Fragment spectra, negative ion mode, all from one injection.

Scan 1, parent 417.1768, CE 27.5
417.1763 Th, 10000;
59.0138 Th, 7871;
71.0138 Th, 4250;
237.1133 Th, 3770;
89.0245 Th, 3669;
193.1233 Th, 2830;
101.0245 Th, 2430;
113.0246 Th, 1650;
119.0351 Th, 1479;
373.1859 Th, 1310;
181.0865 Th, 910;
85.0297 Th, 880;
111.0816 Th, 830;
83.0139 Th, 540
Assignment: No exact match. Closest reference: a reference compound, CC(CCC1C(C(=O)O)=CC(=O)CC1(C)C)OC1OC(CO)C(O)C(O)C1O ([M-H]- 401.1817), shifted by +15.9949 (+O). Likely C19H30O10, observed as [M-H]-. Reads as an extra oxygen (hydroxylated or oxidized form). Treat the relationship as a lead only.
Peaks: m/z 59.0138 C2H3O2- | m/z 71.0138 C3H3O2- | m/z 83.0139 C4H3O2- | m/z 85.0297 C4H5O2- | m/z 89.0245 C3H5O3- | m/z 101.0245 C4H5O3- | m/z 113.0246 C5H5O3- | m/z 119.0351 C4H7O4- | m/z 193.1233 C12H17O2- | m/z 237.1133 C13H17O4- (loss of C6H12O6) | m/z 417.1763 precursor

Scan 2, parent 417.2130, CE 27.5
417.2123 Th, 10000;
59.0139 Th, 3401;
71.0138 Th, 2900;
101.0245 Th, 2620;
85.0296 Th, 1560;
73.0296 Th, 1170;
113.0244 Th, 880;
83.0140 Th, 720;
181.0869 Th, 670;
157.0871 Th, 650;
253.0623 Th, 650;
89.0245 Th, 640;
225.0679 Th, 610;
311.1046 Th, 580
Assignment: Ion C20H33O9-, likely [M-H]- of C20H34O9; structure open.
Peaks: m/z 59.0139 C2H3O2- | m/z 71.0138 C3H3O2- | m/z 73.0296 C3H5O2- | m/z 83.0140 C4H3O2- | m/z 85.0296 C4H5O2- | m/z 89.0245 C3H5O3- | m/z 101.0245 C4H5O3- | m/z 113.0244 C5H5O3- | m/z 157.0871 C8H13O3- | m/z 181.0869 C10H13O3- | m/z 417.2123 precursor

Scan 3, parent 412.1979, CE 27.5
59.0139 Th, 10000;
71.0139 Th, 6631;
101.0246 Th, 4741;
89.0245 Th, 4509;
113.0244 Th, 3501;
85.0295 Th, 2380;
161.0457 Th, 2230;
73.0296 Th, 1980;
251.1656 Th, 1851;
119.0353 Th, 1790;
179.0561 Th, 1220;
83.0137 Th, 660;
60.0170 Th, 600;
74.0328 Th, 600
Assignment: Composition C20H30NO8-; not identified further.
Peaks: m/z 59.0139 C2H3O2- | m/z 71.0139 C3H3O2- | m/z 73.0296 C3H5O2- | m/z 83.0137 C4H3O2- | m/z 85.0295 C4H5O2- | m/z 89.0245 C3H5O3- | m/z 101.0246 C4H5O3- | m/z 113.0244 C5H5O3- | m/z 119.0353 C4H7O4- | m/z 161.0457 C6H9O5- | m/z 179.0561 C6H11O6- | m/z 251.1656 C15H23O3- (loss of C5H7NO5)

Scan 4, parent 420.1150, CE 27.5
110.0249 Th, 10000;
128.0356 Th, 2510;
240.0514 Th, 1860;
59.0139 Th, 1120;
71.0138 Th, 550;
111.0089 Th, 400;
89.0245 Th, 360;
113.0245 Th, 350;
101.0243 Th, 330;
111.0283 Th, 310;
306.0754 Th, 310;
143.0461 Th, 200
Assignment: Composition C16H22NO12-; not identified further.
Peaks: m/z 59.0139 C2H3O2- | m/z 71.0138 C3H3O2- | m/z 110.0249 C5H4NO2- | m/z 111.0089 C5H3O3- | m/z 128.0356 C5H6NO3- | m/z 240.0514 C10H10NO6- (loss of C6H12O6)

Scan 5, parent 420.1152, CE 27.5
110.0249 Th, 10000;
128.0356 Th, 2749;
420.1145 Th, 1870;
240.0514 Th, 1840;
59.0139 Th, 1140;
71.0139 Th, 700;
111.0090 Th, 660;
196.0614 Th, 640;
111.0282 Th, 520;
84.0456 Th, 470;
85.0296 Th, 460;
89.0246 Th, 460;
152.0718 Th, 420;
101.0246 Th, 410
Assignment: Ion C16H22NO12-, likely [M-H]- of C16H23NO12; structure open.
Peaks: m/z 59.0139 C2H3O2- | m/z 71.0139 C3H3O2- | m/z 84.0456 C4H6NO- | m/z 85.0296 C4H5O2- | m/z 89.0246 C3H5O3- | m/z 101.0246 C4H5O3- | m/z 110.0249 C5H4NO2- | m/z 111.0090 C5H3O3- | m/z 128.0356 C5H6NO3- | m/z 152.0718 C8H10NO2- | m/z 196.0614 C9H10NO4- | m/z 240.0514 C10H10NO6- (loss of C6H12O6) | m/z 420.1145 precursor

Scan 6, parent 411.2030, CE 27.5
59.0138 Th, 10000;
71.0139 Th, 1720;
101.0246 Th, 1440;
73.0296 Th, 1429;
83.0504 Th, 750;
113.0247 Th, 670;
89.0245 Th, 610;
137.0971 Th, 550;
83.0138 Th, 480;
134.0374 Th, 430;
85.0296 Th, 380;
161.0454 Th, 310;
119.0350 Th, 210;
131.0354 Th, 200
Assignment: Ion C21H31O8-, likely [M-H]- of C21H32O8; structure open.
Candidates for C21H32O8 [M-H]-, with the chance of each: 0.29 CC(=O)OCC1OC(OC(C)C=CC2C(C)=CC(=O)CC2(C)C)C(O)C(O)C1O | 0.03 CC(=O)OC1C(OC(C)C=CC2C(C)=CC(=O)CC2(C)C)OC(CO)C(O)C1O (in silico) | 0.68 other
Peaks: m/z 59.0138 C2H3O2- | m/z 71.0139 C3H3O2- | m/z 73.0296 C3H5O2- | m/z 83.0138 C4H3O2- | m/z 83.0504 C5H7O- | m/z 89.0245 C3H5O3- | m/z 101.0246 C4H5O3- | m/z 113.0247 C5H5O3- | m/z 137.0971 C9H13O-

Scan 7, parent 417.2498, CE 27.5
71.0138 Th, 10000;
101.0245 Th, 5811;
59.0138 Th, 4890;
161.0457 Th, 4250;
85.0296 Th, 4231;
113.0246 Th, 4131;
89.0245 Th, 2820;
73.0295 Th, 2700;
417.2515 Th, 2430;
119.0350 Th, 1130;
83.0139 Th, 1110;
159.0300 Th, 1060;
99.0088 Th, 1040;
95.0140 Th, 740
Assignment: Composition C21H37O8-; not identified further. Class: Prenol lipids.
Peaks: m/z 59.0138 C2H3O2- | m/z 71.0138 C3H3O2- | m/z 73.0295 C3H5O2- | m/z 83.0139 C4H3O2- | m/z 85.0296 C4H5O2- | m/z 89.0245 C3H5O3- | m/z 95.0140 C5H3O2- | m/z 99.0088 C4H3O3- | m/z 101.0245 C4H5O3- | m/z 113.0246 C5H5O3- | m/z 119.0350 C4H7O4- | m/z 159.0300 C6H7O5- | m/z 161.0457 C6H9O5- | m/z 417.2515 precursor

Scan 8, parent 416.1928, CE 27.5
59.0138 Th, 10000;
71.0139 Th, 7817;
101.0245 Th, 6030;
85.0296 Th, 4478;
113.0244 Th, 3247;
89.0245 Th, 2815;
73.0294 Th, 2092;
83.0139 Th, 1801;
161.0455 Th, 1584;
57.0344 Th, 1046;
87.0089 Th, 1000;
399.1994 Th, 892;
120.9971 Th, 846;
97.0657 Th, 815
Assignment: Composition C19H30NO9-; not identified further.
Peaks: m/z 57.0344 C3H5O- | m/z 59.0138 C2H3O2- | m/z 71.0139 C3H3O2- | m/z 73.0294 C3H5O2- | m/z 83.0139 C4H3O2- | m/z 85.0296 C4H5O2- | m/z 87.0089 C3H3O3- | m/z 89.0245 C3H5O3- | m/z 97.0657 C6H9O- | m/z 101.0245 C4H5O3- | m/z 113.0244 C5H5O3- | m/z 161.0455 C6H9O5-

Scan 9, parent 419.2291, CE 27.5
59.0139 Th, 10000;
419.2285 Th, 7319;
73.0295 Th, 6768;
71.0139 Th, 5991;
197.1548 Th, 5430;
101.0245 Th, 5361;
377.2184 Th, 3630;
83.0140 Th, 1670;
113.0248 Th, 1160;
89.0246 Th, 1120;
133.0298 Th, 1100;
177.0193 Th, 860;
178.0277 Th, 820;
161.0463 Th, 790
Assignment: Composition C20H35O9-; not identified further.
Peaks: m/z 59.0139 C2H3O2- | m/z 71.0139 C3H3O2- | m/z 73.0295 C3H5O2- | m/z 83.0140 C4H3O2- | m/z 89.0246 C3H5O3- | m/z 101.0245 C4H5O3- | m/z 113.0248 C5H5O3- | m/z 133.0298 C8H5O2- | m/z 161.0463 C6H9O5- | m/z 177.0193 C9H5O4- | m/z 197.1548 C12H21O2- | m/z 377.2184 C18H33O8- (loss of C2H2O) | m/z 419.2285 precursor

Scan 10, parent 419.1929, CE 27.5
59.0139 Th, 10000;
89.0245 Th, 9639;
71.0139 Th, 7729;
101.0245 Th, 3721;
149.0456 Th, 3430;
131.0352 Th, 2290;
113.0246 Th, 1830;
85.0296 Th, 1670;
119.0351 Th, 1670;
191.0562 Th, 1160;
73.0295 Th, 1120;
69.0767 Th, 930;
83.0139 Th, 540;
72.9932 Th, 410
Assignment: Ion C19H31O10-, likely [M-H]- of C19H32O10; structure open.
Peaks: m/z 59.0139 C2H3O2- | m/z 71.0139 C3H3O2- | m/z 72.9932 C2HO3- | m/z 73.0295 C3H5O2- | m/z 83.0139 C4H3O2- | m/z 85.0296 C4H5O2- | m/z 89.0245 C3H5O3- | m/z 101.0245 C4H5O3- | m/z 113.0246 C5H5O3- | m/z 119.0351 C4H7O4- | m/z 131.0352 C5H7O4- | m/z 149.0456 C5H9O5- | m/z 191.0562 C7H11O6-

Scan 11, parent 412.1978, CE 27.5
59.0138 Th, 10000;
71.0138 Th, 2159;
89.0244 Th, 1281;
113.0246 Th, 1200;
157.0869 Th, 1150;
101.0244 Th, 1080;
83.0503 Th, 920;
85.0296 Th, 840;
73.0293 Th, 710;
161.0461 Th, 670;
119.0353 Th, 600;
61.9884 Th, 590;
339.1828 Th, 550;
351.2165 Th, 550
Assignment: Composition C20H30NO8-; not identified further.
Peaks: m/z 59.0138 C2H3O2- | m/z 71.0138 C3H3O2- | m/z 73.0293 C3H5O2- | m/z 83.0503 C5H7O- | m/z 85.0296 C4H5O2- | m/z 89.0244 C3H5O3- | m/z 101.0244 C4H5O3- | m/z 113.0246 C5H5O3- | m/z 119.0353 C4H7O4- | m/z 157.0869 C8H13O3- | m/z 161.0461 C6H9O5- | m/z 339.1828 C18H27O6- (loss of C2H3NO2)

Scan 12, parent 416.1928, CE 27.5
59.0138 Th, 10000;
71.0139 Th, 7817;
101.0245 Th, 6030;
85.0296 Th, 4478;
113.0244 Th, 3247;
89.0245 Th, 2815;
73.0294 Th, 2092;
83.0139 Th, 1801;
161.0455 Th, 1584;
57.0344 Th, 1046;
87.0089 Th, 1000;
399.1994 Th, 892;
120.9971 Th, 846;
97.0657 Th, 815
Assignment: Composition C19H30NO9-; not identified further.
Peaks: m/z 57.0344 C3H5O- | m/z 59.0138 C2H3O2- | m/z 71.0139 C3H3O2- | m/z 73.0294 C3H5O2- | m/z 83.0139 C4H3O2- | m/z 85.0296 C4H5O2- | m/z 87.0089 C3H3O3- | m/z 89.0245 C3H5O3- | m/z 97.0657 C6H9O- | m/z 101.0245 C4H5O3- | m/z 113.0244 C5H5O3- | m/z 161.0455 C6H9O5-

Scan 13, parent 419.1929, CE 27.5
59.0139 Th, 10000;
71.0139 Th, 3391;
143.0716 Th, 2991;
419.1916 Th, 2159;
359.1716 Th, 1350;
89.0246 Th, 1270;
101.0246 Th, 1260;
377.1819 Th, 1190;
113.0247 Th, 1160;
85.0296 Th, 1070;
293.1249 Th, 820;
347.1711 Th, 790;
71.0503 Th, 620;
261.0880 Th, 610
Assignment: Composition C19H31O10-; not identified further.
Peaks: m/z 59.0139 C2H3O2- | m/z 71.0139 C3H3O2- | m/z 71.0503 C4H7O- | m/z 85.0296 C4H5O2- | m/z 89.0246 C3H5O3- | m/z 101.0246 C4H5O3- | m/z 113.0247 C5H5O3- | m/z 143.0716 C7H11O3- | m/z 293.1249 C12H21O8- (loss of C7H10O2) | m/z 347.1711 C16H27O8- (loss of C3H4O2) | m/z 359.1716 C17H27O8- (loss of C2H4O2) | m/z 377.1819 C17H29O9- (loss of C2H2O) | m/z 419.1916 precursor

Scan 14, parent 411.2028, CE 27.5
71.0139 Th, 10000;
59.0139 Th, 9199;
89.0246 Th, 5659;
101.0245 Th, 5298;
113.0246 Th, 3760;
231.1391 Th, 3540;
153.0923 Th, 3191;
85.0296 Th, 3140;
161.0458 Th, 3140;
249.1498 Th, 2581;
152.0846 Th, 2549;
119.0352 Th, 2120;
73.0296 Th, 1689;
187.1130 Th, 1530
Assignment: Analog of 2-[1-hydroxy-1-(4-methoxyphenyl)propan-2-yl]oxy-6-(hydroxymethyl)oxane-3,4,5-triol (COc1ccc(C(O)C(C)OC2OC(CO)C(O)C(O)C2O)cc1); mass difference +68.0626, +C5H8. That gives C21H32O8 ([M-H]-). The scaffold is a hypothesis.
Peaks: m/z 59.0139 C2H3O2- | m/z 71.0139 C3H3O2- | m/z 73.0296 C3H5O2- | m/z 85.0296 C4H5O2- | m/z 89.0246 C3H5O3- | m/z 101.0245 C4H5O3- | m/z 113.0246 C5H5O3- | m/z 119.0352 C4H7O4- | m/z 153.0923 C9H13O2- | m/z 161.0458 C6H9O5- | m/z 249.1498 C15H21O3- (loss of C6H10O5)

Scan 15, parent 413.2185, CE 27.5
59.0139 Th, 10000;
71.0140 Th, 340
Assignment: Composition C21H33O8-; not identified further.
Peaks: m/z 59.0139 C2H3O2-

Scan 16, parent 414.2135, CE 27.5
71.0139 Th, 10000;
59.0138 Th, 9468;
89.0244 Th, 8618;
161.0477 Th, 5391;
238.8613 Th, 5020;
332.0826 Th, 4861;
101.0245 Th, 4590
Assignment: Composition C20H32NO8-; not identified further.
Peaks: m/z 59.0138 C2H3O2- | m/z 71.0139 C3H3O2- | m/z 89.0244 C3H5O3- | m/z 101.0245 C4H5O3- | m/z 161.0477 C9H7NO2-•

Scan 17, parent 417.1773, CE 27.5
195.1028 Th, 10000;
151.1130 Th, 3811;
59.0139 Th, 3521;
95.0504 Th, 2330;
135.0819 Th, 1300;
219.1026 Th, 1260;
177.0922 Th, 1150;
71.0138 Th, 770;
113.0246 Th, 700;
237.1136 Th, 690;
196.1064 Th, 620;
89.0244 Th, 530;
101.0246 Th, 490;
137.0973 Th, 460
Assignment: Ion C19H29O10-, likely [M-H]- of C19H30O10; structure open.
Peaks: m/z 59.0139 C2H3O2- | m/z 71.0138 C3H3O2- | m/z 89.0244 C3H5O3- | m/z 95.0504 C6H7O- | m/z 101.0246 C4H5O3- | m/z 113.0246 C5H5O3- | m/z 135.0819 C9H11O- | m/z 137.0973 C9H13O- | m/z 151.1130 C10H15O- | m/z 177.0922 C11H13O2- | m/z 195.1028 C11H15O3- | m/z 219.1026 C13H15O3- (loss of C6H14O7) | m/z 237.1136 C13H17O4- (loss of C6H12O6)

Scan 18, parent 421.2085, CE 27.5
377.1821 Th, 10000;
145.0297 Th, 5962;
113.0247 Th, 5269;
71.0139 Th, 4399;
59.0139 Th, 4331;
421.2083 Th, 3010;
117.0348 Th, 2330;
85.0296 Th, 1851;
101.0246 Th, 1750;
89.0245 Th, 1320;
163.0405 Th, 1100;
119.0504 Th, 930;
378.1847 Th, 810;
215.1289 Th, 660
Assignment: Ion C19H33O10-, likely [M-H]- of C19H34O10; structure open.
Peaks: m/z 59.0139 C2H3O2- | m/z 71.0139 C3H3O2- | m/z 85.0296 C4H5O2- | m/z 89.0245 C3H5O3- | m/z 101.0246 C4H5O3- | m/z 113.0247 C5H5O3- | m/z 117.0348 C8H5O- | m/z 119.0504 C8H7O- | m/z 145.0297 C9H5O2- | m/z 163.0405 C9H7O3- | m/z 215.1289 C11H19O4- | m/z 377.1821 C17H29O9- (loss of C2H4O) | m/z 421.2083 precursor

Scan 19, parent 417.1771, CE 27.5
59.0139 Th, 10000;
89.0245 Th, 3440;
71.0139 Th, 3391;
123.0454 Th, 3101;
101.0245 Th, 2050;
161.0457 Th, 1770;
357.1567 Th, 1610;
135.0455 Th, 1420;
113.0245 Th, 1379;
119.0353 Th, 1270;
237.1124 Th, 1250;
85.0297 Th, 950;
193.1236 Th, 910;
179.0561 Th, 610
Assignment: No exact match. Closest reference: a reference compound, CC1=C(COC2OC(CO)C(O)C(O)C2O)C(C(CO)C(=O)O)CC1 ([M-H]- 361.1504), shifted by +56.0262 (+C3H4O). That gives C19H30O10 ([M-H]-). The scaffold is a hypothesis.
Peaks: m/z 59.0139 C2H3O2- | m/z 71.0139 C3H3O2- | m/z 85.0297 C4H5O2- | m/z 89.0245 C3H5O3- | m/z 101.0245 C4H5O3- | m/z 113.0245 C5H5O3- | m/z 119.0353 C4H7O4- | m/z 161.0457 C6H9O5- | m/z 179.0561 C6H11O6-

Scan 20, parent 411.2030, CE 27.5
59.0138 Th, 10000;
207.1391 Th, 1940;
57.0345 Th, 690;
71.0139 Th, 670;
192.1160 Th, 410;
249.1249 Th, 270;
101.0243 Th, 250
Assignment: Ion C21H31O8-, likely [M-H]- of C21H32O8; structure open.
Candidates for C21H32O8 [M-H]-, with the chance of each: 0.33 CC(=O)OCC1OC(OC(C)C=CC2C(C)=CC(=O)CC2(C)C)C(O)C(O)C1O | 0.67 other
Peaks: m/z 57.0345 C3H5O- | m/z 59.0138 C2H3O2- | m/z 71.0139 C3H3O2- | m/z 207.1391 C13H19O2-

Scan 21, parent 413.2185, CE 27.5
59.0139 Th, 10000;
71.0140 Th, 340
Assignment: Composition C21H33O8-; not identified further.
Peaks: m/z 59.0139 C2H3O2-

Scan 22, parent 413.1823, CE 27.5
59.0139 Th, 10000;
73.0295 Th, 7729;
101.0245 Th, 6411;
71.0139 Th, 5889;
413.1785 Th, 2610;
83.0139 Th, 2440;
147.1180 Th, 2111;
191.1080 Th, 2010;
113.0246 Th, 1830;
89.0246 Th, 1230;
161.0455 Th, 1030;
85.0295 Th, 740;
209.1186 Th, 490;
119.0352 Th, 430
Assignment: Ion C20H29O9-, likely [M-H]- of C20H30O9; structure open.
Peaks: m/z 59.0139 C2H3O2- | m/z 71.0139 C3H3O2- | m/z 73.0295 C3H5O2- | m/z 83.0139 C4H3O2- | m/z 85.0295 C4H5O2- | m/z 89.0246 C3H5O3- | m/z 101.0245 C4H5O3- | m/z 113.0246 C5H5O3- | m/z 119.0352 C4H7O4- | m/z 147.1180 C11H15- | m/z 161.0455 C6H9O5- | m/z 191.1080 C12H15O2- | m/z 209.1186 C12H17O3- | m/z 413.1785 precursor

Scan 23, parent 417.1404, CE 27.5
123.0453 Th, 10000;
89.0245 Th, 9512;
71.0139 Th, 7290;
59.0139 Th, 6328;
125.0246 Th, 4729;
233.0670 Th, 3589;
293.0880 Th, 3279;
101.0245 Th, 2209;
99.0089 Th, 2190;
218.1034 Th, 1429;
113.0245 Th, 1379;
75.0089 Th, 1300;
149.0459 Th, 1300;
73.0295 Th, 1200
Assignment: Composition C18H25O11-; not identified further.
Peaks: m/z 59.0139 C2H3O2- | m/z 71.0139 C3H3O2- | m/z 73.0295 C3H5O2- | m/z 75.0089 C2H3O3- | m/z 89.0245 C3H5O3- | m/z 99.0089 C4H3O3- | m/z 101.0245 C4H5O3- | m/z 113.0245 C5H5O3- | m/z 123.0453 C7H7O2- | m/z 125.0246 C6H5O3- | m/z 149.0459 C5H9O5- | m/z 233.0670 C9H13O7- (loss of C9H12O4) | m/z 293.0880 C11H17O9- (loss of C7H8O2)

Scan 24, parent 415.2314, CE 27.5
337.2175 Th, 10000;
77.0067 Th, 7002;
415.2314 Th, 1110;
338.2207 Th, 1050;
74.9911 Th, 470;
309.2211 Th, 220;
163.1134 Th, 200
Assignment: Composition C25H35O3S-; not identified further.
Peaks: m/z 74.9911 C2H3OS- | m/z 77.0067 C2H5OS- | m/z 337.2175 C23H29O2- (loss of C2H6OS) | m/z 415.2314 precursor

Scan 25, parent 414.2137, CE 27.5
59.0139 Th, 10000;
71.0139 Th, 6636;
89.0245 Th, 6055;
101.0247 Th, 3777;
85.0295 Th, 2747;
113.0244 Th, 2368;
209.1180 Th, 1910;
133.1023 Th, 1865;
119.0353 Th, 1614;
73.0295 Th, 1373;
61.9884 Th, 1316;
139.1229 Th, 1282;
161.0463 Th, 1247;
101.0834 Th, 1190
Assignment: Composition C20H32NO8-; not identified further.
Peaks: m/z 59.0139 C2H3O2- | m/z 71.0139 C3H3O2- | m/z 73.0295 C3H5O2- | m/z 85.0295 C4H5O2- | m/z 89.0245 C3H5O3- | m/z 101.0247 C4H5O3- | m/z 113.0244 C5H5O3- | m/z 119.0353 C4H7O4- | m/z 133.1023 C10H13- | m/z 161.0463 C6H9O5- | m/z 209.1180 C12H17O3-

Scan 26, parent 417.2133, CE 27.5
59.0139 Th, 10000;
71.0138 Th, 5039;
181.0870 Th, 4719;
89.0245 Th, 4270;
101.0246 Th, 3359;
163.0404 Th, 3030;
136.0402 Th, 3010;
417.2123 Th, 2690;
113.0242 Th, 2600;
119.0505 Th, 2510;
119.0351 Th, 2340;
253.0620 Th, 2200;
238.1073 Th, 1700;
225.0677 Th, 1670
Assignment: Composition C20H33O9-; not identified further.
Peaks: m/z 59.0139 C2H3O2- | m/z 71.0138 C3H3O2- | m/z 89.0245 C3H5O3- | m/z 101.0246 C4H5O3- | m/z 113.0242 C5H5O3- | m/z 119.0351 C4H7O4- | m/z 119.0505 C8H7O- | m/z 163.0404 C9H7O3- | m/z 181.0870 C10H13O3- | m/z 417.2123 precursor

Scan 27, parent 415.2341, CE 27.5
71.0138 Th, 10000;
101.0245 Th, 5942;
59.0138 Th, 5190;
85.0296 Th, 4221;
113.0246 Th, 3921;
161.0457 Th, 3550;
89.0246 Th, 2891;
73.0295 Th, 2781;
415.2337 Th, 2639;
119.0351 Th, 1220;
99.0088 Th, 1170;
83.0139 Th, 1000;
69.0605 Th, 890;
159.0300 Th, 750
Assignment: Ion C21H35O8-, likely [M-H]- of C21H36O8; structure open.
Peaks: m/z 59.0138 C2H3O2- | m/z 71.0138 C3H3O2- | m/z 73.0295 C3H5O2- | m/z 83.0139 C4H3O2- | m/z 85.0296 C4H5O2- | m/z 89.0246 C3H5O3- | m/z 99.0088 C4H3O3- | m/z 101.0245 C4H5O3- | m/z 113.0246 C5H5O3- | m/z 119.0351 C4H7O4- | m/z 159.0300 C6H7O5- | m/z 161.0457 C6H9O5- | m/z 415.2337 precursor

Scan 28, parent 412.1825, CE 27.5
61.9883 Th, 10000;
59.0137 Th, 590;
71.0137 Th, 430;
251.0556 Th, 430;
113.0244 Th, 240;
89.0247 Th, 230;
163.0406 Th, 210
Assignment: Precursor ion composition C16H30NO11-; no structure assigned.
Peaks: m/z 59.0137 C2H3O2- | m/z 71.0137 C3H3O2-

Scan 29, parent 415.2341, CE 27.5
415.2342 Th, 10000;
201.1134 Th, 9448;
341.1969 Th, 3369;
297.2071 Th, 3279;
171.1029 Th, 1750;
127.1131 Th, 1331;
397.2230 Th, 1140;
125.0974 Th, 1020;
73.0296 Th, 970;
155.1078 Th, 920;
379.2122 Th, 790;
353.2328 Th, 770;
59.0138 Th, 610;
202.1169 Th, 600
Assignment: Composition C21H35O8-; not identified further.
Peaks: m/z 59.0138 C2H3O2- | m/z 73.0296 C3H5O2- | m/z 125.0974 C8H13O- | m/z 127.1131 C8H15O- | m/z 155.1078 C9H15O2- | m/z 171.1029 C9H15O3- | m/z 201.1134 C10H17O4- | m/z 297.2071 C17H29O4- (loss of C4H6O4) | m/z 341.1969 C18H29O6- (loss of C3H6O2) | m/z 397.2230 C21H33O7- (loss of H2O) | m/z 415.2342 precursor

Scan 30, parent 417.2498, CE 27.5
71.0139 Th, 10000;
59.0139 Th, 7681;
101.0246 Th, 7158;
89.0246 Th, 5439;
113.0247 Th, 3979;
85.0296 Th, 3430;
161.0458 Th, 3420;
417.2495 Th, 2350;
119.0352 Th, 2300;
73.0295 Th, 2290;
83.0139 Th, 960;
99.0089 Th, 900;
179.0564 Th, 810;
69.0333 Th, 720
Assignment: Composition C21H37O8-; not identified further. Class: Prenol lipids.
Peaks: m/z 59.0139 C2H3O2- | m/z 71.0139 C3H3O2- | m/z 73.0295 C3H5O2- | m/z 83.0139 C4H3O2- | m/z 85.0296 C4H5O2- | m/z 89.0246 C3H5O3- | m/z 99.0089 C4H3O3- | m/z 101.0246 C4H5O3- | m/z 113.0247 C5H5O3- | m/z 119.0352 C4H7O4- | m/z 161.0458 C6H9O5- | m/z 179.0564 C6H11O6- | m/z 417.2495 precursor

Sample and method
Species named by the depositors: Lygodium japonicum
Acquired on: Q Exactive
Dataset: Reference metabolome of Lygodium japonicum, several tissues, redundant spectra removed
